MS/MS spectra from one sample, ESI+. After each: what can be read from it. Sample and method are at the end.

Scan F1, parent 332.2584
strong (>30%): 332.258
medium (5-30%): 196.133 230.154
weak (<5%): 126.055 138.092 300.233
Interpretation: The ion is C21H34NO2+. Estimated probability 0.98. Eluted at 13.2 min.
Ranked candidates for C21H33NO2 [M+H]+: CC12CCC(C(=O)NC3CC4CCC3(C)C4(C)C)(CC1=O)C2(C)C (0.38); CC1(C)CC2CC(C)(CN2C(=O)C23CCC(C)(C(=O)C2)C3(C)C)C1 (0.07); CON=C1C=C2CCC3C(CCC4(C)C(OC)CCC34)C2(C)CC1 (0.05); not listed (0.50)
Peak formulas, by exact mass: m/z 332.258 C21H34NO2+ (precursor); m/z 300.233 C20H30NO+ loss of CH4O; m/z 230.154 C15H20NO+; m/z 196.133 C11H18NO2+; m/z 138.092 C8H12NO+; m/z 126.055 C6H8NO2+

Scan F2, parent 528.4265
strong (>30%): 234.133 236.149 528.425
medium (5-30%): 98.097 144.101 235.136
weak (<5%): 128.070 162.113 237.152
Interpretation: Level 3: LDGTS 20:1 | C30H57NO6 | [M+H]+. The chain is known only by its carbons and double bonds. Eluted at 13.3 min.
Peak formulas, by exact mass: m/z 528.425 C30H58NO6+ (precursor); m/z 236.149 C10H22NO5+; m/z 234.133 C10H20NO5+; m/z 144.101 C7H14NO2+; m/z 128.070 C6H10NO2+; m/z 98.097 C6H12N+

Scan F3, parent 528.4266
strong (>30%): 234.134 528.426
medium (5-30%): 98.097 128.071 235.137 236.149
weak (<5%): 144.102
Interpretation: Fragments are those of a lyso-DGTS or lyso-DGTA betaine lipid. Mass fits LDGTS 20:1, C30H57NO6, as [M+H]+. Eluted at 13.3 min.
Peak formulas, by exact mass: m/z 528.426 C30H58NO6+ (precursor); m/z 236.149 C10H22NO5+; m/z 234.134 C10H20NO5+; m/z 144.102 C7H14NO2+; m/z 128.071 C6H10NO2+; m/z 98.097 C6H12N+

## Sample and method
Sample origin: Verongula (sponge)
Preparation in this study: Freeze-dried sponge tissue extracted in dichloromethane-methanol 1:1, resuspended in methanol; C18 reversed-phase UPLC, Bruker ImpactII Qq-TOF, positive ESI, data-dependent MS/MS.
Material: frozen sponge tissue
Method: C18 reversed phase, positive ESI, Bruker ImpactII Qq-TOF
Extract: dichloromethane-methanol (1:1)
Dataset: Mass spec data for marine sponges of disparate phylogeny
Tags: Marine sponge, Natural products
